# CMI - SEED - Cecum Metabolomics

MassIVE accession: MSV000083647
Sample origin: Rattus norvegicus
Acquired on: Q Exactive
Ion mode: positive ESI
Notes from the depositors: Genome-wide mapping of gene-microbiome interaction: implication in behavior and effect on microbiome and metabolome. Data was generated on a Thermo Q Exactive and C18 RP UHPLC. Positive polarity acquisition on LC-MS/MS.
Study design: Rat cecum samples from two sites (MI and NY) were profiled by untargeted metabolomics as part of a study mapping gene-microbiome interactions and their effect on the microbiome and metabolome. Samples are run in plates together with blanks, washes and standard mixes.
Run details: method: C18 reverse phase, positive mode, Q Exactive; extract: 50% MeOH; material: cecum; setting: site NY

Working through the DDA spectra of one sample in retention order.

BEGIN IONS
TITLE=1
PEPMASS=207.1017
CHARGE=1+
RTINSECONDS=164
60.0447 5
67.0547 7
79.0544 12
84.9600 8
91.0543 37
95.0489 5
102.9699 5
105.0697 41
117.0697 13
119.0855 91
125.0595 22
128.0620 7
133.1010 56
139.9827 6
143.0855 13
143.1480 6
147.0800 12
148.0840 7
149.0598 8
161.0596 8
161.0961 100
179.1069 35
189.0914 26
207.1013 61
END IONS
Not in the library, but it fragments like 2-Methyl-3-methoxy-4-phenylbutyric acid (COC(Cc1ccccc1)C(C)C(=O)O) offset by -2.0157 = -H2. Ion C12H15O3+, neutral C12H14O3. The link is tentative.
Annotated peaks: m/z 207.1013 precursor; m/z 189.0914 C12H13O2+ (H2O lost); m/z 179.1069 C11H15O2+ (CO lost); m/z 161.0961 C11H13O+ (CH2O2 lost); m/z 161.0596 C10H9O2+ (C2H6O lost); m/z 149.0598 C9H9O2+ (C3H6O lost); m/z 147.0800 C10H11O+ (C2H4O2 lost); m/z 143.0855 C11H11+ (CH2O2 + H2O lost); m/z 133.1010 C10H13+ (C2H2O3 lost); m/z 119.0855 C9H11+ (C3H4O3 lost); m/z 117.0697 C9H9+ (C3H6O3 lost); m/z 105.0697 C8H9+ (C4H6O3 lost); m/z 91.0543 C7H7+ (C5H8O3 lost); m/z 79.0544 C6H7+ (C6H8O3 lost); m/z 67.0547 C5H7+ (C7H8O3 lost)

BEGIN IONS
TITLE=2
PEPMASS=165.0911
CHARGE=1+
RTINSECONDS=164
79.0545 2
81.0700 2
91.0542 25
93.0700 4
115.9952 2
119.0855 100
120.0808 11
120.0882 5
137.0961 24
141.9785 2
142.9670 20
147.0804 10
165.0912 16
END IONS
Precursor ion composition C10H13O2+; no structure assigned.
Annotated peaks: m/z 165.0912 precursor; m/z 147.0804 C10H11O+ (H2O lost); m/z 137.0961 C9H13O+ (CO lost); m/z 119.0855 C9H11+ (CH2O2 lost); m/z 93.0700 C7H9+ (C3H4O2 lost); m/z 91.0542 C7H7+ (C3H6O2 lost)

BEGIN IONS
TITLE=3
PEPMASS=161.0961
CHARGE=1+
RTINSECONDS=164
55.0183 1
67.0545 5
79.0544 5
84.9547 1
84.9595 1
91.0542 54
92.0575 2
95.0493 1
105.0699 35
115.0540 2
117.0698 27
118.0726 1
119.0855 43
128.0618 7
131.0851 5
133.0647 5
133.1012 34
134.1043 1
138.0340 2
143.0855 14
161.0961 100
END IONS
Composition C11H13O+; not identified further. (p = 1.00).
Annotated peaks: m/z 161.0961 precursor; m/z 143.0855 C11H11+ (H2O lost); m/z 133.1012 C10H13+ (CO lost); m/z 133.0647 C9H9O+ (C2H4 lost); m/z 131.0851 C10H11+ (CH2O lost); m/z 128.0618 C10H8+•; m/z 119.0855 C9H11+ (C2H2O lost); m/z 117.0698 C9H9+ (C2H4O lost); m/z 105.0699 C8H9+ (C3H4O lost); m/z 91.0542 C7H7+ (C4H6O lost); m/z 79.0544 C6H7+ (C5H6O lost); m/z 67.0545 C5H7+ (C6H6O lost)

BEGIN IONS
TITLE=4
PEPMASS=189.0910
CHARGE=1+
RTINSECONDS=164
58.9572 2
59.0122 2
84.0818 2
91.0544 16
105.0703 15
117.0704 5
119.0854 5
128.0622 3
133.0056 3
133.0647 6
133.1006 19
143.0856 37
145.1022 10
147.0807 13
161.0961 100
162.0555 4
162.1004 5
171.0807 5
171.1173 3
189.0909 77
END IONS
Composition C12H13O2+; not identified further. (p = 1.00).
Ranked candidates for C12H14O3 [M+H-H2O]+: 7-(5-oxocyclopenten-1-yl)hept-5-ynoic acid, O=C(O)CCCC#CCC1=CCCC1=O, p=7%; 9-butylidene-8,10-dioxatricyclo[4.3.1.01,6]dec-4-en-7-one, CCCC=C1OC(=O)C23C=CCCC12O3, p=3%; not listed, p=90%
Annotated peaks: m/z 189.0909 precursor; m/z 171.0807 C12H11O+ (H2O lost); m/z 161.0961 C11H13O+ (CO lost); m/z 147.0807 C10H11O+ (C2H2O lost); m/z 143.0856 C11H11+ (CH2O2 lost); m/z 133.1006 C10H13+ (C2O2 lost); m/z 133.0647 C9H9O+ (C3H4O lost); m/z 119.0854 C9H11+ (C3H2O2 lost); m/z 117.0704 C9H9+ (C3H4O2 lost); m/z 105.0703 C8H9+ (C4H4O2 lost); m/z 91.0544 C7H7+ (C5H6O2 lost)

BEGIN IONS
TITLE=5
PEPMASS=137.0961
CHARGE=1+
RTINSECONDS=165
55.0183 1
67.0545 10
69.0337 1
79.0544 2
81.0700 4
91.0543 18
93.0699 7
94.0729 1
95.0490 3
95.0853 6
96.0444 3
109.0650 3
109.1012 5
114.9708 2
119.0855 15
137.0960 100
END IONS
Composition C9H13O+; not identified further. (p = 1.00).
Annotated peaks: m/z 137.0960 precursor; m/z 119.0855 C9H11+ (H2O lost); m/z 109.1012 C8H13+ (CO lost); m/z 109.0650 C7H9O+ (C2H4 lost); m/z 95.0853 C7H11+ (C2H2O lost); m/z 95.0490 C6H7O+ (C3H6 lost); m/z 93.0699 C7H9+ (C2H4O lost); m/z 91.0543 C7H7+ (C2H6O lost); m/z 81.0700 C6H9+ (C3H4O lost); m/z 79.0544 C6H7+ (C3H6O lost); m/z 69.0337 C4H5O+ (C5H8 lost); m/z 67.0545 C5H7+ (C4H6O lost)

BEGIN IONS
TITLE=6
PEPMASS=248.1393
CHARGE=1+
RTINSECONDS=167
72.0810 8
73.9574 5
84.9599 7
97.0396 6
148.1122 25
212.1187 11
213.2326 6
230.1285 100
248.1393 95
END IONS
C13H18N3O2+; most likely C13H17N3O2 as [M+H]+. No structure assigned. (p = 0.70).
Ranked candidates for C13H17N3O2 [M+H]+: OC12ONC(c3ccccn3)C1N1CCC2CC1, p=6%; 5-[(3-cyano-4,6-dimethyl-2-pyridinyl)amino]pentanoic acid, Cc1cc(C)c(C#N)c(NCCCCC(=O)O)n1, p=4%; not listed, p=90%
Annotated peaks: m/z 248.1393 precursor; m/z 230.1285 C13H16N3O+ (H2O lost); m/z 212.1187 C13H14N3+ (2 H2O lost); m/z 148.1122 C10H14N+ (C3H4N2O2 lost); m/z 97.0396 C4H5N2O+ (C9H13NO lost); m/z 72.0810 C4H10N+ (C9H8N2O2 lost)

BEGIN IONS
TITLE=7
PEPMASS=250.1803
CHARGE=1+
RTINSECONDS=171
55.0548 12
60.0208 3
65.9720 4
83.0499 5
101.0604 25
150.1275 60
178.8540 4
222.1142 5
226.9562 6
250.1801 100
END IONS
Composition C15H24NO2+; not identified further. (p = 1.00).
Annotated peaks: m/z 250.1801 precursor; m/z 150.1275 C10H16N+ (C5H8O2 lost); m/z 101.0604 C5H9O2+ (C10H15N lost); m/z 83.0499 C5H7O+ (C10H17NO lost); m/z 55.0548 C4H7+ (C11H17NO2 lost)

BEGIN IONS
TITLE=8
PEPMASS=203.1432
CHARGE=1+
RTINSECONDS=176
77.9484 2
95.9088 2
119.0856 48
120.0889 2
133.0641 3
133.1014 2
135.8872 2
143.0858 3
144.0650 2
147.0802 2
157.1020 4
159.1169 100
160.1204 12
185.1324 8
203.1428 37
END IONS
Composition C14H19O+; not identified further. May be an in-source fragment. (p = 0.99).
Annotated peaks: m/z 203.1428 precursor; m/z 185.1324 C14H17+ (H2O lost); m/z 159.1169 C12H15+ (C2H4O lost); m/z 119.0856 C9H11+ (C5H8O lost)

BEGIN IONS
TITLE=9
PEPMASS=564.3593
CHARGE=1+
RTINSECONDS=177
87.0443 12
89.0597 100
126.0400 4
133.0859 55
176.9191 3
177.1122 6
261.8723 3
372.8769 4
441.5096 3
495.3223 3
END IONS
dodecaethylene glycol, OCCOCCOCCOCCOCCOCCOCCOCCOCCOCCOCCOCCO; C24H50O13, [M+NH4]+. No standard was run. (p = 0.96).
Ranked candidates for C24H50O13 [M+NH4]+: dodecaethylene glycol, OCCOCCOCCOCCOCCOCCOCCOCCOCCOCCOCCOCCO, p=96%; not listed, p=4%
Annotated peaks: m/z 177.1122 C8H17O4+ (piece *CCOCCOCCOCCO); m/z 133.0859 C6H13O3+ (piece *CCOCCOCCO); m/z 89.0597 C4H9O2+ (piece *CCOCCO); m/z 87.0443 C4H7O2+

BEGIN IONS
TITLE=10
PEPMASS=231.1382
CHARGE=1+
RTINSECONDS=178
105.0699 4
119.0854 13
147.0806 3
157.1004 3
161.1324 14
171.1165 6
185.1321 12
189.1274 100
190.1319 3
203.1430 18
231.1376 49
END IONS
Composition C15H19O2+; not identified further. (p = 1.00).
Annotated peaks: m/z 231.1376 precursor; m/z 203.1430 C14H19O+ (CO lost); m/z 189.1274 C13H17O+ (C2H2O lost); m/z 185.1321 C14H17+ (CH2O2 lost); m/z 171.1165 C13H15+ (C2H4O2 lost); m/z 161.1324 C12H17+ (C3H2O2 lost); m/z 119.0854 C9H11+ (C6H8O2 lost)

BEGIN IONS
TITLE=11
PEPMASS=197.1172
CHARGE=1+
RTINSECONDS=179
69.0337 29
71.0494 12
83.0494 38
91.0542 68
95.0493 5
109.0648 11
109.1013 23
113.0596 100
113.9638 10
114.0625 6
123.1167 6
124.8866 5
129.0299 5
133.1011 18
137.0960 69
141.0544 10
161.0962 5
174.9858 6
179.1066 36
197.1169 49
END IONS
Composition C11H17O3+; not identified further. (p = 0.99).
Annotated peaks: m/z 197.1169 precursor; m/z 179.1066 C11H15O2+ (H2O lost); m/z 161.0962 C11H13O+ (2 H2O lost); m/z 141.0544 C7H9O3+ (C4H8 lost); m/z 137.0960 C9H13O+ (C2H4O2 lost); m/z 133.1011 C10H13+ (CH2O2 + H2O lost); m/z 123.1167 C9H15+ (C2H2O3 lost); m/z 113.0596 C6H9O2+ (C5H8O lost); m/z 109.1013 C8H13+ (C3H4O3 lost); m/z 109.0648 C7H9O+ (C4H8O2 lost); m/z 95.0493 C6H7O+ (C5H10O2 lost); m/z 91.0542 C7H7+ (C4H10O3 lost); m/z 83.0494 C5H7O+ (C6H10O2 lost); m/z 71.0494 C4H7O+ (C7H10O2 lost); m/z 69.0337 C4H5O+ (C7H12O2 lost)

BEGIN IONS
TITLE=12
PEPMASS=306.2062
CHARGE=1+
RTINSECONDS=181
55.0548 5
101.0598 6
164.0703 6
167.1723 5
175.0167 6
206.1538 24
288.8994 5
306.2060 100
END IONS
Composition C18H28NO3+; not identified further. (p = 0.99).
Annotated peaks: m/z 306.2060 precursor; m/z 206.1538 C13H20NO+ (C5H8O2 lost); m/z 164.0703 C9H10NO2+ (C9H18O lost); m/z 101.0598 C5H9O2+; m/z 55.0548 C4H7+

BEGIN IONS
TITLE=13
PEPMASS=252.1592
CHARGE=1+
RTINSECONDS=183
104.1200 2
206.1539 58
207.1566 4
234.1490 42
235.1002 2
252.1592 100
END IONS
C14H22NO3+; most likely C14H21NO3 as [M+H]+. No structure assigned. (p = 0.93).
Ranked candidates for C14H21NO3 [M+H]+: CC(C)CC(NCCc1ccc(O)cc1)C(=O)O, p=10%; 8-(5-hydroxy-6-methyl-2-pyridinyl)octanoic acid, Cc1nc(CCCCCCCC(=O)O)ccc1O, p=6%; 2-[(2-hydroxy-2-phenylethyl)amino]-4-methylpentanoic acid, CC(C)CC(NCC(O)c1ccccc1)C(=O)O, p=5%; not listed, p=79%
Annotated peaks: m/z 252.1592 precursor; m/z 234.1490 C14H20NO2+ (H2O lost); m/z 206.1539 C13H20NO+ (CH2O2 lost)

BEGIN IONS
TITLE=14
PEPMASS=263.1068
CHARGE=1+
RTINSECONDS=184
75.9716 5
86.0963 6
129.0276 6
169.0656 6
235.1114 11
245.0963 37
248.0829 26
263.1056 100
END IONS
C18H15O2+ fits the precursor and fragments; [M+H]+ of C18H14O2. Structure not assigned.
Annotated peaks: m/z 263.1056 precursor; m/z 248.0829 C17H12O2+•; m/z 245.0963 C18H13O+ (H2O lost); m/z 235.1114 C17H15O+ (CO lost); m/z 169.0656 C12H9O+ (C6H6O lost)

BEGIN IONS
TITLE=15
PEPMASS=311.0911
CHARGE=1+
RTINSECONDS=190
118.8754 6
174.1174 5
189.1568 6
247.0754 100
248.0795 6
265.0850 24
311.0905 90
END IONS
C18H15O5+; most likely C18H14O5 as [M+H]+. No structure assigned. (p = 0.93).
Annotated peaks: m/z 311.0905 precursor; m/z 265.0850 C17H13O3+ (CH2O2 lost); m/z 247.0754 C17H11O2+ (CH2O2 + H2O lost)

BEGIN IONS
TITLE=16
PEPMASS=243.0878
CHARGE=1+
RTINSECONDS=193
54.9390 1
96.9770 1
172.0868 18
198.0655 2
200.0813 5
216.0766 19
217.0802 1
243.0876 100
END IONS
lumichrome, Cc1cc2nc3[nH]c(=O)[nH]c(=O)c3nc2cc1C; C12H10N4O2, [M+H]+. No standard was run. (p = 0.94).
Ranked candidates for C12H10N4O2 [M+H]+: lumichrome, Cc1cc2nc3[nH]c(=O)[nH]c(=O)c3nc2cc1C, p=94%; not listed, p=6%
Annotated peaks: m/z 243.0876 precursor; m/z 216.0766 C11H10N3O2+ (HCN lost); m/z 200.0813 C11H10N3O+ (HNCO lost); m/z 198.0655 C11H8N3O+ (CH3NO lost); m/z 172.0868 C10H10N3+ (C2HNO2 lost)

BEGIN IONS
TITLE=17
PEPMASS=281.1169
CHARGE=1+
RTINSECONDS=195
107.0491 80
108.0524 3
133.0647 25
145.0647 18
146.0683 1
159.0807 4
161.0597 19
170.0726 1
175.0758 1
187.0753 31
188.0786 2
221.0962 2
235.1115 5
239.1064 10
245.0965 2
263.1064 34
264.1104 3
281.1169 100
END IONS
Composition C18H17O3+; not identified further. (p = 1.00).
Annotated peaks: m/z 281.1169 precursor; m/z 263.1064 C18H15O2+ (H2O lost); m/z 239.1064 C16H15O2+ (C2H2O lost); m/z 235.1115 C17H15O+ (CH2O2 lost); m/z 187.0753 C12H11O2+ (C6H6O lost); m/z 161.0597 C10H9O2+ (C8H8O lost); m/z 159.0807 C11H11O+ (C7H6O2 lost); m/z 145.0647 C10H9O+ (C8H8O2 lost); m/z 133.0647 C9H9O+ (C9H8O2 lost); m/z 107.0491 C7H7O+ (C11H10O2 lost)

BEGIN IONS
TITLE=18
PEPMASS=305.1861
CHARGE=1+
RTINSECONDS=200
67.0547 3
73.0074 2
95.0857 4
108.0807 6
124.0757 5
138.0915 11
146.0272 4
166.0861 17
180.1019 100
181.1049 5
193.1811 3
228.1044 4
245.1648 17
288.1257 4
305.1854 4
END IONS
Composition C17H25N2O3+; not identified further. (p = 0.98).
Annotated peaks: m/z 305.1854 precursor; m/z 245.1648 C15H21N2O+ (C2H4O2 lost); m/z 180.1019 C10H14NO2+ (C7H11NO lost); m/z 166.0861 C9H12NO2+ (C8H13NO lost); m/z 138.0915 C8H12NO+ (C9H13NO2 lost); m/z 124.0757 C7H10NO+ (C10H15NO2 lost); m/z 108.0807 C7H10N+ (C10H15NO3 lost); m/z 95.0857 C7H11+

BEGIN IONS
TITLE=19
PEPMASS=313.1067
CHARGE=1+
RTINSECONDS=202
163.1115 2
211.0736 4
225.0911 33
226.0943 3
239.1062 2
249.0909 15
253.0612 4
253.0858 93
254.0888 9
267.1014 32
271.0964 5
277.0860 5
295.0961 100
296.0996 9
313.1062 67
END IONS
C18H17O5+; most likely C18H16O5 as [M+H]+. No structure assigned. (p = 0.90).
Annotated peaks: m/z 313.1062 precursor; m/z 295.0961 C18H15O4+ (H2O lost); m/z 277.0860 C18H13O3+ (2 H2O lost); m/z 271.0964 C16H15O4+ (C2H2O lost); m/z 267.1014 C17H15O3+ (CH2O2 lost); m/z 253.0858 C16H13O3+ (C2H4O2 lost); m/z 249.0909 C17H13O2+ (CH2O2 + H2O lost); m/z 225.0911 C15H13O2+ (C3H4O3 lost)

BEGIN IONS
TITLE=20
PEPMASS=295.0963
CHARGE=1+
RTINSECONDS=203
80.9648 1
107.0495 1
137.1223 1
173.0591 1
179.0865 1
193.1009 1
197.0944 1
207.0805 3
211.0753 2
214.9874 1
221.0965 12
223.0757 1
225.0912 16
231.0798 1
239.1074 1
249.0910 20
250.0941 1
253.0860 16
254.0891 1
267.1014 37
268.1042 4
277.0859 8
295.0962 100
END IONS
Composition C18H15O4+; not identified further. (p = 1.00).
Annotated peaks: m/z 295.0962 precursor; m/z 277.0859 C18H13O3+ (H2O lost); m/z 267.1014 C17H15O3+ (CO lost); m/z 253.0860 C16H13O3+ (C2H2O lost); m/z 249.0910 C17H13O2+ (CH2O2 lost); m/z 225.0912 C15H13O2+ (C3H2O2 lost); m/z 221.0965 C16H13O+ (C2H2O3 lost); m/z 211.0753 C14H11O2+ (C4H4O2 lost); m/z 207.0805 C15H11O+ (C3H4O3 lost)

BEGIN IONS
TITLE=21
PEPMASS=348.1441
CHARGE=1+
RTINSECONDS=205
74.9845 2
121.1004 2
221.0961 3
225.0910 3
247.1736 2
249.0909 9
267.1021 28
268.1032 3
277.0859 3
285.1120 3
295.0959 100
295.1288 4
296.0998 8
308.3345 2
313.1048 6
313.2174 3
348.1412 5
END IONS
C18H22NO6+; most likely C18H18O6 as [M+NH4]+. No structure assigned. (p = 0.98).
Annotated peaks: m/z 348.1412 precursor; m/z 295.0959 C18H15O4+ (2 H2O + NH3 lost); m/z 267.1021 C17H15O3+ (CH7NO3 lost); m/z 249.0909 C17H13O2+ (CH9NO4 lost)

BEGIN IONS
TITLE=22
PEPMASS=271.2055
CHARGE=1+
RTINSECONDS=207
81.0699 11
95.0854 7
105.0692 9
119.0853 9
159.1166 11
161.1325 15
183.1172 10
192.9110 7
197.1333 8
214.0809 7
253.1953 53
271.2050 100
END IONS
Composition C19H27O+; not identified further. (p = 1.00).
Annotated peaks: m/z 271.2050 precursor; m/z 253.1953 C19H25+ (H2O lost); m/z 197.1333 C15H17+ (C4H10O lost); m/z 183.1172 C14H15+ (C5H12O lost); m/z 161.1325 C12H17+ (C7H10O lost); m/z 159.1166 C12H15+ (C7H12O lost); m/z 119.0853 C9H11+ (C10H16O lost); m/z 105.0692 C8H9+ (C11H18O lost); m/z 95.0854 C7H11+ (C12H16O lost); m/z 81.0699 C6H9+ (C13H18O lost)
